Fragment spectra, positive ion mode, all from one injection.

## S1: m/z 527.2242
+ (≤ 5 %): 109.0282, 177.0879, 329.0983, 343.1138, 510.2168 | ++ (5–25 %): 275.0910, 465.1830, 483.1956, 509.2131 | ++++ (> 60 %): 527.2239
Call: Likely formula C27H36O9 ([M+Na]+, ion C27H36NaO9+). (p = 0.93). Eluted at 5.6 min.
Peak formulas, by exact mass: 109.0282 = C6H5O2+; 177.0879 = C9H14NaO2+; 275.0910 = C15H15O5+; 329.0983 = C16H18NaO6+; 343.1138 = C17H20NaO6+; 509.2131 = C27H34NaO8+ (H2O lost); 527.2239 = precursor

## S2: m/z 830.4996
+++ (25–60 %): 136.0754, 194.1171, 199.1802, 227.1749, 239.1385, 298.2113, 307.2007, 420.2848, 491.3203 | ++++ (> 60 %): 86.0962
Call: Likely formula C42H67N7O10 ([M+H]+, ion C42H68N7O10+). (p = 0.98). Eluted at 5.3 min.
Peak formulas, by exact mass: 86.0962 = C5H12N+; 136.0754 = C8H10NO+; 194.1171 = C11H16NO2+; 199.1802 = C11H23N2O+; 227.1749 = C12H23N2O2+; 239.1385 = C12H19N2O3+; 298.2113 = C15H28N3O3+; 307.2007 = C17H27N2O3+

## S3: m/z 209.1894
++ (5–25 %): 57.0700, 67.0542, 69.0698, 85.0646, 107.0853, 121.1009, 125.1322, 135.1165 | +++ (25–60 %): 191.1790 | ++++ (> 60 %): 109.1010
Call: Composition C14H25O+; not identified further. (p = 1.00). Eluted at 5.1 min.
Peak formulas, by exact mass: 57.0700 = C4H9+; 67.0542 = C5H7+; 69.0698 = C5H9+; 85.0646 = C5H9O+; 107.0853 = C8H11+; 109.1010 = C8H13+; 121.1009 = C9H13+ (C5H12O lost); 125.1322 = C9H17+ (C5H8O lost); 135.1165 = C10H15+ (C4H10O lost); 191.1790 = C14H23+ (H2O lost)

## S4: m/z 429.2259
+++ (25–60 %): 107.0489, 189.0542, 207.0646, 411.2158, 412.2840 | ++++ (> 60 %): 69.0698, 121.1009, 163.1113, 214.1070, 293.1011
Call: Composition C25H33O6+; not identified further. (p = 0.92). Eluted at 5.7 min.
Peak formulas, by exact mass: 69.0698 = C5H9+; 107.0489 = C7H7O+; 121.1009 = C9H13+; 163.1113 = C11H15O+; 189.0542 = C11H9O3+; 207.0646 = C11H11O4+; 293.1011 = C15H17O6+; 411.2158 = C25H31O5+ (H2O lost)

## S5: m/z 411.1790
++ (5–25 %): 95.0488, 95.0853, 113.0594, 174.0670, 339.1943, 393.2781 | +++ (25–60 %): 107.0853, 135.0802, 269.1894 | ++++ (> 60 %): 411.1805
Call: Composition C24H27O6+; not identified further. (p = 0.90). Eluted at 5.2 min.
Peak formulas, by exact mass: 95.0488 = C6H7O+; 95.0853 = C7H11+; 107.0853 = C8H11+; 113.0594 = C6H9O2+; 135.0802 = C9H11O+; 174.0670 = C11H10O2+•; 339.1943 = C22H27O3+ (C2O3 lost); 411.1805 = precursor

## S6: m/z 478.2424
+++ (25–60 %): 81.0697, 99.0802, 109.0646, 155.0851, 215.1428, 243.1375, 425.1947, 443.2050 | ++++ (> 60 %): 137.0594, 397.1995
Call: Likely formula C25H32O8 ([M+NH4]+, ion C25H36NO8+). (p = 0.92). Eluted at 5.0 min.
Peak formulas, by exact mass: 81.0697 = C6H9+; 99.0802 = C6H11O+; 109.0646 = C7H9O+; 137.0594 = C8H9O2+; 155.0851 = C12H11+; 215.1428 = C15H19O+; 243.1375 = C16H19O2+; 397.1995 = C24H29O5+ (CH7NO3 lost); 425.1947 = C25H29O6+ (2 H2O + NH3 lost); 443.2050 = C25H31O7+ (H2O + NH3 lost)

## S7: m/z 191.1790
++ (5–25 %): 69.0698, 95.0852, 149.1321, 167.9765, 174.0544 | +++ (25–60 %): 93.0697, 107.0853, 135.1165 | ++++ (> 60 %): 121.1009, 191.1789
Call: Composition C14H23+; not identified further. (p = 1.00). Eluted at 5.1 min.
Peak formulas, by exact mass: 69.0698 = C5H9+; 93.0697 = C7H9+ (C7H14 lost); 95.0852 = C7H11+ (C7H12 lost); 107.0853 = C8H11+ (C6H12 lost); 121.1009 = C9H13+ (C5H10 lost); 135.1165 = C10H15+ (C4H8 lost); 149.1321 = C11H17+ (C3H6 lost); 191.1789 = precursor

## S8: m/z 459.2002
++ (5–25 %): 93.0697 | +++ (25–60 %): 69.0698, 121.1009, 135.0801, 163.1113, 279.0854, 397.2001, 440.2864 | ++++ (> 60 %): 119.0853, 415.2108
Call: Ion formula probably C25H31O8+. (p = 0.79). Eluted at 5.7 min.
Peak formulas, by exact mass: 69.0698 = C5H9+; 93.0697 = C7H9+; 119.0853 = C9H11+; 121.1009 = C9H13+; 135.0801 = C9H11O+; 163.1113 = C11H15O+; 279.0854 = C14H15O6+; 397.2001 = C24H29O5+ (CH2O3 lost); 415.2108 = C24H31O6+ (CO2 lost)

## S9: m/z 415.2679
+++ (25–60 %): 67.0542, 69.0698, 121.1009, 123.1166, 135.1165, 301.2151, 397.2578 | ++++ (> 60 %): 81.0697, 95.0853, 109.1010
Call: Likely formula C22H38O7 ([M+H]+, ion C22H39O7+). (p = 0.80). Eluted at 5.4 min.
Peak formulas, by exact mass: 67.0542 = C5H7+; 69.0698 = C5H9+; 81.0697 = C6H9+; 95.0853 = C7H11+; 109.1010 = C8H13+; 121.1009 = C9H13+; 123.1166 = C9H15+; 135.1165 = C10H15+; 301.2151 = C20H29O2+; 397.2578 = C22H37O6+ (H2O lost)

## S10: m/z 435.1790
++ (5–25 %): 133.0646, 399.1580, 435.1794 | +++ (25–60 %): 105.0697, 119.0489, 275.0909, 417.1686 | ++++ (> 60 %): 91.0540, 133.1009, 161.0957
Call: Ion formula probably C26H27O6+. (p = 0.61). Eluted at 5.3 min.
Peak formulas, by exact mass: 91.0540 = C7H7+; 105.0697 = C8H9+; 119.0489 = C8H7O+; 133.0646 = C9H9O+; 133.1009 = C10H13+; 161.0957 = C11H13O+; 275.0909 = C15H15O5+; 399.1580 = C26H23O4+ (2 H2O lost); 417.1686 = C26H25O5+ (H2O lost); 435.1794 = precursor

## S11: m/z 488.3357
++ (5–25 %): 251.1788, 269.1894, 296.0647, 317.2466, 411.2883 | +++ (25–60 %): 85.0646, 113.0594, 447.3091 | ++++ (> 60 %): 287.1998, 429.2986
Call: Composition C29H46NO5+; not identified further. Another ion of the same compound would help confirm this. (p = 0.94). Eluted at 5.1 min.
Peak formulas, by exact mass: 85.0646 = C5H9O+; 113.0594 = C6H9O2+; 251.1788 = C19H23+; 269.1894 = C19H25O+; 287.1998 = C19H27O2+; 317.2466 = C21H33O2+; 411.2883 = C27H39O3+ (C2H7NO2 lost); 429.2986 = C27H41O4+ (C2H5NO lost); 447.3091 = C27H43O5+ (C2H3N lost)

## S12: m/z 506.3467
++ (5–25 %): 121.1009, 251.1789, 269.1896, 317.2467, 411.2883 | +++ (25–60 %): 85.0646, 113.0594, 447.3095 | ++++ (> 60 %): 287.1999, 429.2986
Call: Ion formula probably C29H48NO6+. (p = 0.81). Eluted at 5.5 min.
Peak formulas, by exact mass: 85.0646 = C5H9O+; 113.0594 = C6H9O2+; 121.1009 = C9H13+; 251.1789 = C19H23+; 269.1896 = C19H25O+; 287.1999 = C19H27O2+; 317.2467 = C21H33O2+; 411.2883 = C27H39O3+ (C2H9NO3 lost); 429.2986 = C27H41O4+ (C2H7NO2 lost); 447.3095 = C27H43O5+ (C2H5NO lost)

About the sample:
Species named by the depositors: Alternaria
Mass spectrometer: Q Exactive
Study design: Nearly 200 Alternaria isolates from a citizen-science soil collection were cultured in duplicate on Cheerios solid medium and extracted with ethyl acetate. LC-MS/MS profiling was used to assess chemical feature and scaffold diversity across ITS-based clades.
Extract: ethyl acetate
Method: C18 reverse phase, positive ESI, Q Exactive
Project: Chemical and Genetic Fungal Diversity
Tags: LCMS, ALTERNARIA
